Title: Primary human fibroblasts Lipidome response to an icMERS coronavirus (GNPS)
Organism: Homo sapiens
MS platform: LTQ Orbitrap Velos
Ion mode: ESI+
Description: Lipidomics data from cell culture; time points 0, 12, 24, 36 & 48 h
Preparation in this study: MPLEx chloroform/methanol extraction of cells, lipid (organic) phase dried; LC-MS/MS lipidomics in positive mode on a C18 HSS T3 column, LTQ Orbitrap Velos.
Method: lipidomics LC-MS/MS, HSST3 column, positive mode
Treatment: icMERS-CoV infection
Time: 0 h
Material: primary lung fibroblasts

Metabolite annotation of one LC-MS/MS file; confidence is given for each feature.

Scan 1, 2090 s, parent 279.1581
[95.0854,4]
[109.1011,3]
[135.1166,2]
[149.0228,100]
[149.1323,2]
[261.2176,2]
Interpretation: [M+H]+ of Dibutyl phthalate (C16H22O4); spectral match. CCCCOC(=O)c1ccccc1C(=O)OCCCC A positional isomer or stereoisomer could give the same spectrum. (Benzenoids > Benzene and substituted derivatives).
Peak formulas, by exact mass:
- 149.0228: C8H5O3+ loss of C8H18O
- 135.1166: C10H15+ loss of C6H8O4
- 109.1011: C8H13+ loss of C8H10O4
- 95.0854: C7H11+ loss of C9H12O4

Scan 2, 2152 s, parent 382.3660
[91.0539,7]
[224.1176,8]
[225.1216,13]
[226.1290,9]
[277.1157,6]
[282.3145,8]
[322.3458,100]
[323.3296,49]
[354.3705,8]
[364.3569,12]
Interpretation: Ion C24H48NO2+, likely [M+H]+ of C24H47NO2; structure open. Confidence 0.92.
Peak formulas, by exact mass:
- 364.3569: C24H46NO+ loss of H2O
- 354.3705: C23H48NO+ loss of CO
- 323.3296: C22H43O+ loss of C2H5NO
- 322.3458: C22H44N+ loss of C2H4O2
- 282.3145: C19H40N+ loss of C5H8O2
- 91.0539: C7H7+

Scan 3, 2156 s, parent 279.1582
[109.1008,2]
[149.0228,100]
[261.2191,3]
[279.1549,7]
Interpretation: C16H22O4, seen as [M+H]+. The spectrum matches Dibutyl phthalate, CCCCOC(=O)c1ccccc1C(=O)OCCCC (MSI level 2). Isomers are not excluded. Class: Benzenoids > Benzene and substituted derivatives.
Peak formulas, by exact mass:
- 149.0228: C8H5O3+ loss of C8H18O
- 109.1008: C8H13+ loss of C8H10O4

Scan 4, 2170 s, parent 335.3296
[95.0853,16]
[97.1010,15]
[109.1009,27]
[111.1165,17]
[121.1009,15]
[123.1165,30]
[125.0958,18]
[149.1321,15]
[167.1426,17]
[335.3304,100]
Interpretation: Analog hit: Lactobacillic acid | CCCCCCC1CC1CCCCCCCCCC(=O)O | [M+H-H2O]+ | delta +56.0626 | +C4H8. Ion formula C23H43O+. The formula is firmer than the structure.
Peak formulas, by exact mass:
- 335.3304: C23H43O+ precursor
- 167.1426: C11H19O+ loss of C12H24
- 149.1321: C11H17+ loss of C12H26O
- 125.0958: C8H13O+
- 123.1165: C9H15+
- 121.1009: C9H13+
- 111.1165: C8H15+
- 109.1009: C8H13+
- 97.1010: C7H13+
- 95.0853: C7H11+

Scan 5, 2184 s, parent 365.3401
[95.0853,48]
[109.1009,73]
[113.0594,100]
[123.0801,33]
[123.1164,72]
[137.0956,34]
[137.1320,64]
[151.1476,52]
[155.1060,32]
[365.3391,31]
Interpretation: Composition C24H45O2+; not identified further. Confidence 0.96.
Peak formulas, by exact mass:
- 365.3391: C24H45O2+ precursor
- 155.1060: C9H15O2+
- 151.1476: C11H19+
- 137.1320: C10H17+
- 137.0956: C9H13O+
- 123.1164: C9H15+
- 123.0801: C8H11O+
- 113.0594: C6H9O2+
- 109.1009: C8H13+
- 95.0853: C7H11+

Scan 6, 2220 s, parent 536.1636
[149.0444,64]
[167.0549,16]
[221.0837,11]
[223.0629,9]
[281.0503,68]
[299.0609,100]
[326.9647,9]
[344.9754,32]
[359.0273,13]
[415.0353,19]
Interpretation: No confident match or formula.

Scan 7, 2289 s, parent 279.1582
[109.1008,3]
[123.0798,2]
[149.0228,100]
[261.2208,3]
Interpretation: Level 3: C16H22O4 | [M+H]+ | Dibutyl phthalate or isomer | CCCCOC(=O)c1ccccc1C(=O)OCCCC. Class: Benzene and substituted derivatives.
Peak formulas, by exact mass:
- 149.0228: C8H5O3+ loss of C8H18O
- 123.0798: C8H11O+ loss of C8H12O3
- 109.1008: C8H13+ loss of C8H10O4

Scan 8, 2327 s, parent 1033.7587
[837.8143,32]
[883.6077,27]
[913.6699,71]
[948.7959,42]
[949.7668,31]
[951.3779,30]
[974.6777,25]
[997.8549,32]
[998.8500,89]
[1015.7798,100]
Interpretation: No confident match or formula.

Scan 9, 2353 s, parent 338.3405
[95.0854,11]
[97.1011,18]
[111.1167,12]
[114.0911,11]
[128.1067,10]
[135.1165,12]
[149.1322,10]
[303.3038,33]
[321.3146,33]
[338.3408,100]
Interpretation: Ion C22H44NO+, likely [M+H]+ of C22H43NO; structure open. Class: Fatty Acyls. Confidence 0.97.
Peak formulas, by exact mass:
- 338.3408: C22H44NO+ precursor
- 321.3146: C22H41O+ loss of NH3
- 303.3038: C22H39+ loss of H2O + NH3
- 149.1322: C11H17+ loss of C11H27NO
- 135.1165: C10H15+
- 128.1067: C7H14NO+
- 114.0911: C6H12NO+
- 111.1167: C8H15+
- 97.1011: C7H13+
- 95.0854: C7H11+

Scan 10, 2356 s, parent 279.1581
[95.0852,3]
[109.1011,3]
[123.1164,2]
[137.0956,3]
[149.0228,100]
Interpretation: Level 3: C16H22O4 | [M+H]+ | Dibutyl phthalate or isomer | CCCCOC(=O)c1ccccc1C(=O)OCCCC. Compound class: Benzenoids > Benzene and substituted derivatives.
Peak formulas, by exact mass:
- 149.0228: C8H5O3+ loss of C8H18O
- 137.0956: C9H13O+ loss of C7H10O3
- 123.1164: C9H15+ loss of C7H8O4
- 109.1011: C8H13+ loss of C8H10O4
- 95.0852: C7H11+ loss of C9H12O4

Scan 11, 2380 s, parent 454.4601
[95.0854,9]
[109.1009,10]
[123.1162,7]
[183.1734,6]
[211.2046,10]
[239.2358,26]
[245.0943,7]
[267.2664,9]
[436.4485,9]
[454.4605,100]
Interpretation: Ion C29H60NO2+, likely [M+H]+ of C29H59NO2; structure open. Confidence 0.84.
Peak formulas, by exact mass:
- 454.4605: C29H60NO2+ precursor
- 436.4485: C29H58NO+ loss of H2O
- 267.2664: C18H35O+ loss of C11H25NO
- 239.2358: C16H31O+
- 211.2046: C14H27O+
- 183.1734: C12H23O+
- 123.1162: C9H15+
- 109.1009: C8H13+
- 95.0854: C7H11+

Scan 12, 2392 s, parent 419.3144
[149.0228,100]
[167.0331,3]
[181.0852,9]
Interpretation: Composition C26H43O4+; not identified further. Confidence 0.94.
Peak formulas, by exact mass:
- 181.0852: C10H13O3+
- 149.0228: C8H5O3+

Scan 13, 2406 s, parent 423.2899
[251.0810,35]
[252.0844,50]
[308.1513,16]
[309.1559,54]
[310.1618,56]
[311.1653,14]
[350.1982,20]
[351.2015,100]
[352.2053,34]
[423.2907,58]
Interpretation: No confident match or formula.

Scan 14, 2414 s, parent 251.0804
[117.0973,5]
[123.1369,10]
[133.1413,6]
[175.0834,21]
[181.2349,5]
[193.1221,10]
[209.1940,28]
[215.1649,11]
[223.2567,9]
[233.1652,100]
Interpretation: No annotation.

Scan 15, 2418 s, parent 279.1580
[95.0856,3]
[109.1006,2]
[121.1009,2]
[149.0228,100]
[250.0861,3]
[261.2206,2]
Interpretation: Level 3: C16H22O4 | [M+H]+ | Dibutyl phthalate or isomer | CCCCOC(=O)c1ccccc1C(=O)OCCCC. (Benzene and substituted derivatives).
Peak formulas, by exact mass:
- 149.0228: C8H5O3+ loss of C8H18O
- 121.1009: C9H13+ loss of C7H10O4
- 109.1006: C8H13+ loss of C8H10O4
- 95.0856: C7H11+ loss of C9H12O4

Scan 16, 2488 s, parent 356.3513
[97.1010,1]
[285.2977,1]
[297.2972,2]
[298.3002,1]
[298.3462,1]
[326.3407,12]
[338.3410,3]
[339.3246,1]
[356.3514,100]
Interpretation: Ion C22H46NO2+, likely [M+H]+ of C22H45NO2; structure open. Confidence 0.95.
Peak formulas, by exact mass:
- 356.3514: C22H46NO2+ precursor
- 339.3246: C22H43O2+ loss of NH3
- 338.3410: C22H44NO+ loss of H2O
- 326.3407: C21H44NO+ loss of CH2O
- 298.3462: C20H44N+ loss of C2H2O2
- 97.1010: C7H13+

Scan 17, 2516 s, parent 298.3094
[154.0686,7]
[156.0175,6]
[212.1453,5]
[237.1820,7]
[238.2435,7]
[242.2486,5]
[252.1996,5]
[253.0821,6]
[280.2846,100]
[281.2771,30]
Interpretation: Unknown.

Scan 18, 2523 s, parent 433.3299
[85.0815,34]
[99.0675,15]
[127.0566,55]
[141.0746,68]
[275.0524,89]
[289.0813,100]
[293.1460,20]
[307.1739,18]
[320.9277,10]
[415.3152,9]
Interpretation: Not annotated.

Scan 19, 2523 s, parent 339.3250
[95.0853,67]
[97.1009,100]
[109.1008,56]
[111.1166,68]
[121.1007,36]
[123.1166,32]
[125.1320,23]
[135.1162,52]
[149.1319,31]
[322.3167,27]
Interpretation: Composition C22H43O2+; not identified further. Confidence 0.98.
Peak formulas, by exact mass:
- 149.1319: C11H17+ loss of C11H26O2
- 135.1162: C10H15+
- 125.1320: C9H17+
- 123.1166: C9H15+
- 121.1007: C9H13+
- 111.1166: C8H15+
- 109.1008: C8H13+
- 97.1009: C7H13+
- 95.0853: C7H11+

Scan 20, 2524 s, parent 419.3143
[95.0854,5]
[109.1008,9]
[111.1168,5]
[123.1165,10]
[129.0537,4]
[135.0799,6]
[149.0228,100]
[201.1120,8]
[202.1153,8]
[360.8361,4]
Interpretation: Ion C26H43O4+, likely [M+H]+ of C26H42O4; structure open. Class: Benzene and substituted derivatives. Confidence 0.91.
Peak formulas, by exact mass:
- 201.1120: C10H17O4+
- 149.0228: C8H5O3+
- 135.0799: C9H11O+
- 129.0537: C6H9O3+
- 123.1165: C9H15+
- 111.1168: C8H15+
- 109.1008: C8H13+
- 95.0854: C7H11+
Possible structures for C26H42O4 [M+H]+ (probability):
- Diisononyl phthalate, CC(C)CCCCCCOC(=O)c1ccccc1C(=O)OCCCCCCC(C)C, p=30%
- Octyl decyl phthalate, CCCCCCCCCCOC(=O)c1ccccc1C(=O)OCCCCCCCC, p=3%
- Dinonyl phthalate, CCCCCCCCCOC(=O)c1ccccc1C(=O)OCCCCCCCCC, p=3%
- other, p=64%

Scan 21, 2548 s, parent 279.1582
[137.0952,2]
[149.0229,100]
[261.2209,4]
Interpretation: [M+H]+ of Dibutyl phthalate (C16H22O4); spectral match. CCCCOC(=O)c1ccccc1C(=O)OCCCC A positional isomer or stereoisomer could give the same spectrum. Belongs to Benzenoids > Benzene and substituted derivatives.
Peak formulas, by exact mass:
- 149.0229: C8H5O3+ loss of C8H18O
- 137.0952: C9H13O+ loss of C7H10O3

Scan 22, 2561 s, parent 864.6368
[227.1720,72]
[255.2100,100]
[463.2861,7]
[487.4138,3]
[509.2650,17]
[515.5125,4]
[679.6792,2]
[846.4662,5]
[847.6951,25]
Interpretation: No annotation.

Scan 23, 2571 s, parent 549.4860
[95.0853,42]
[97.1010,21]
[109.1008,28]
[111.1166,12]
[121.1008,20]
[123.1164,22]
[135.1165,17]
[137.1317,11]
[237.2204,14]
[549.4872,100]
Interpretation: Composition C35H65O4+; not identified further. Class: Glycerolipids. Confidence 0.99.
Peak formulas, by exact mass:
- 549.4872: C35H65O4+ precursor
- 237.2204: C16H29O+
- 137.1317: C10H17+
- 135.1165: C10H15+
- 123.1164: C9H15+
- 121.1008: C9H13+
- 111.1166: C8H15+
- 109.1008: C8H13+
- 97.1010: C7H13+
- 95.0853: C7H11+

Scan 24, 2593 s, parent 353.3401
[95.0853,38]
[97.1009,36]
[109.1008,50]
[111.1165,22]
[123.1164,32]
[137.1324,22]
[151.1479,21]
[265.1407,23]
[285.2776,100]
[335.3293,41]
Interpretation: Ion C23H45O2+, likely [M+H]+ of C23H44O2; structure open. Confidence 0.83.
Peak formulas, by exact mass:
- 335.3293: C23H43O+ loss of H2O
- 285.2776: C18H37O2+ loss of C5H8
- 151.1479: C11H19+
- 137.1324: C10H17+
- 123.1164: C9H15+
- 111.1165: C8H15+
- 109.1008: C8H13+
- 97.1009: C7H13+
- 95.0853: C7H11+

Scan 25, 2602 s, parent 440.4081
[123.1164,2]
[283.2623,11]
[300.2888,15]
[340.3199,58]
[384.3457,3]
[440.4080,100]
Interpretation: Ion C27H54NO3+, likely [M+H]+ of C27H53NO3; structure open. Confidence 0.94.
Peak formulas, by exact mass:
- 440.4080: C27H54NO3+ precursor
- 384.3457: C23H46NO3+ loss of C4H8
- 340.3199: C21H42NO2+ loss of C6H12O
- 300.2888: C18H38NO2+ loss of C9H16O
- 283.2623: C18H35O2+ loss of C9H19NO
Possible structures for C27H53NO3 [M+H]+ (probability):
- CCCCCCCCCCCCCCCC(=O)OCCN1C(C)(C)CC(O)CC1(C)C (in silico), p=20%
- other, p=80%

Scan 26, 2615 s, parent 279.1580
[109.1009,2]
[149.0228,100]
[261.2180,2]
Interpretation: [M+H]+ of Dibutyl phthalate (C16H22O4); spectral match. CCCCOC(=O)c1ccccc1C(=O)OCCCC Stereochemistry is not determined. Belongs to Benzene and substituted derivatives.
Peak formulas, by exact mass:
- 149.0228: C8H5O3+ loss of C8H18O
- 109.1009: C8H13+ loss of C8H10O4

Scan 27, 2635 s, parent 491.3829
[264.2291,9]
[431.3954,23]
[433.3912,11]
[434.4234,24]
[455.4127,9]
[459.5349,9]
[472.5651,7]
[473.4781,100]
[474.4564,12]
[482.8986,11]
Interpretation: Unknown.

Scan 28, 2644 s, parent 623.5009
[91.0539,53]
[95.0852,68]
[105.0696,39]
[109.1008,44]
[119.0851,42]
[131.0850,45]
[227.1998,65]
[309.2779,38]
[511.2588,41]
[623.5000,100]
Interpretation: Ion C41H67O4+, likely [M+H-H2O]+ of C41H68O5; structure open. Class: Glycerolipids. Confidence 0.93.
Peak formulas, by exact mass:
- 623.5000: C41H67O4+ precursor
- 309.2779: C20H37O2+
- 227.1998: C14H27O2+
- 131.0850: C10H11+
- 119.0851: C9H11+
- 109.1008: C8H13+
- 105.0696: C8H9+
- 95.0852: C7H11+
- 91.0539: C7H7+

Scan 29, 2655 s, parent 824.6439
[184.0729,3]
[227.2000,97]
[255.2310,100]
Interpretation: Ion C44H90NO12+, likely [M+NH4]+ of C44H86O12; structure open. Class: Glycerolipids. Confidence 0.97.
Peak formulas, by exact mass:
- 255.2310: C16H31O2+
- 227.2000: C14H27O2+
Possible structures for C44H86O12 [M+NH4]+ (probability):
- CCCCCCCCCCCCCC(=O)OCCOCCOCCOCCOCCOCCOCCOCCOCCOC(=O)CCCCCCCCCCC (in silico), p=23%
- other, p=77%

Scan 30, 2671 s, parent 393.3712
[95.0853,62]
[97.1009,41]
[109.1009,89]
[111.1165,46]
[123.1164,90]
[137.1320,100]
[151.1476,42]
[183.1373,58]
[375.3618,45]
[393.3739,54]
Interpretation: Tentative composition C26H49O2+. Confidence 0.82.
Peak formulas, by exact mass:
- 393.3739: C26H49O2+ precursor
- 375.3618: C26H47O+ loss of H2O
- 183.1373: C11H19O2+
- 151.1476: C11H19+
- 137.1320: C10H17+
- 123.1164: C9H15+
- 111.1165: C8H15+
- 109.1009: C8H13+
- 97.1009: C7H13+
- 95.0853: C7H11+

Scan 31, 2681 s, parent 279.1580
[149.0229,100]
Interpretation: Putatively Dibutyl phthalate (C16H22O4, [M+H]+): CCCCOC(=O)c1ccccc1C(=O)OCCCC Regioisomers cannot be ruled out by MS2. Belongs to Benzenoids > Benzene and substituted derivatives.
Peak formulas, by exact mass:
- 149.0229: C8H5O3+ loss of C8H18O

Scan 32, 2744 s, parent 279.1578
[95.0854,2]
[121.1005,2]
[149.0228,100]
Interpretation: Putatively Dibutyl phthalate (C16H22O4, [M+H]+): CCCCOC(=O)c1ccccc1C(=O)OCCCC Regioisomers cannot be ruled out by MS2. (Benzene and substituted derivatives).
Peak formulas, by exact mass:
- 149.0228: C8H5O3+ loss of C8H18O
- 121.1005: C9H13+ loss of C7H10O4
- 95.0854: C7H11+ loss of C9H12O4

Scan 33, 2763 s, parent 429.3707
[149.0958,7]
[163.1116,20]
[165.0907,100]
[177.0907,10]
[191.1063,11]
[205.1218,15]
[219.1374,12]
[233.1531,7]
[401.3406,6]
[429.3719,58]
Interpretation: Composition C29H49O2+; not identified further. Class: Prenol lipids. Confidence 0.99.
Peak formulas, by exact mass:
- 429.3719: C29H49O2+ precursor
- 401.3406: C27H45O2+ loss of C2H4
- 233.1531: C15H21O2+ loss of C14H28
- 219.1374: C14H19O2+
- 205.1218: C13H17O2+
- 191.1063: C12H15O2+
- 177.0907: C11H13O2+
- 165.0907: C10H13O2+
- 163.1116: C11H15O+
- 149.0958: C10H13O+

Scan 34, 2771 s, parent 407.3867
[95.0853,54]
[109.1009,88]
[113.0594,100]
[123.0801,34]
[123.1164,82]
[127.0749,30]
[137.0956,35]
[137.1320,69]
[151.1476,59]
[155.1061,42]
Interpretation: Composition C27H51O2+; not identified further. Confidence 0.94.
Peak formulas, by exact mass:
- 155.1061: C9H15O2+
- 151.1476: C11H19+
- 137.1320: C10H17+
- 137.0956: C9H13O+
- 127.0749: C7H11O2+
- 123.1164: C9H15+
- 123.0801: C8H11O+
- 113.0594: C6H9O2+
- 109.1009: C8H13+
- 95.0853: C7H11+

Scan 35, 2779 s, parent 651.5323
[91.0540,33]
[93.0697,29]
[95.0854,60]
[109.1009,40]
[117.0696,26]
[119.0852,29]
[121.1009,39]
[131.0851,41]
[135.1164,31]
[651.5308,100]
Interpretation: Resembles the [M+H-H2O]+ spectrum of DG 36:6 (m/z 595.4721); the precursor differs by +C4H8. That gives C43H71O4+. Treat the relationship as a lead only.
Peak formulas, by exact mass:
- 651.5308: C43H71O4+ precursor
- 135.1164: C10H15+
- 131.0851: C10H11+
- 121.1009: C9H13+
- 119.0852: C9H11+
- 117.0696: C9H9+
- 109.1009: C8H13+
- 95.0854: C7H11+
- 93.0697: C7H9+
- 91.0540: C7H7+

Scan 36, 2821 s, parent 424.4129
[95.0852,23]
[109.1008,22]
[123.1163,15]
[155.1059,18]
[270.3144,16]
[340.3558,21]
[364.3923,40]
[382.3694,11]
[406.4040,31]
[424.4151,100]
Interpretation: Tentative composition C27H54NO2+. Another ion of the same compound would help confirm this. Confidence 0.79.
Peak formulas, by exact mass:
- 424.4151: C27H54NO2+ precursor
- 406.4040: C27H52NO+ loss of H2O
- 364.3923: C25H50N+ loss of C2H4O2
- 340.3558: C22H46NO+ loss of C5H8O
- 270.3144: C18H40N+ loss of C9H14O2
- 155.1059: C9H15O2+
- 123.1163: C9H15+
- 109.1008: C8H13+
- 95.0852: C7H11+

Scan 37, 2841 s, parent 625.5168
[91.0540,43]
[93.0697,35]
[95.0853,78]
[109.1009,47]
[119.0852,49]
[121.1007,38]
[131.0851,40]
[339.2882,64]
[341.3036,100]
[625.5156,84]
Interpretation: Ion C41H69O4+, likely [M+H-H2O]+ of C41H70O5; structure open. Class: Glycerolipids. Confidence 0.95.
Peak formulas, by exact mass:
- 625.5156: C41H69O4+ precursor
- 341.3036: C21H41O3+
- 339.2882: C21H39O3+
- 131.0851: C10H11+
- 121.1007: C9H13+
- 119.0852: C9H11+
- 109.1009: C8H13+
- 95.0853: C7H11+
- 93.0697: C7H9+
- 91.0540: C7H7+

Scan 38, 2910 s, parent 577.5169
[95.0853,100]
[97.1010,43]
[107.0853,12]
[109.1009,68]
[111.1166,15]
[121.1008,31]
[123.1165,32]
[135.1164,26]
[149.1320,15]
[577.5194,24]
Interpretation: Composition C37H69O4+; not identified further. Class: Glycerolipids. Confidence 1.00.
Peak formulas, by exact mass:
- 577.5194: C37H69O4+ precursor
- 149.1320: C11H17+
- 135.1164: C10H15+
- 123.1165: C9H15+
- 121.1008: C9H13+
- 111.1166: C8H15+
- 109.1009: C8H13+
- 107.0853: C8H11+
- 97.1010: C7H13+
- 95.0853: C7H11+
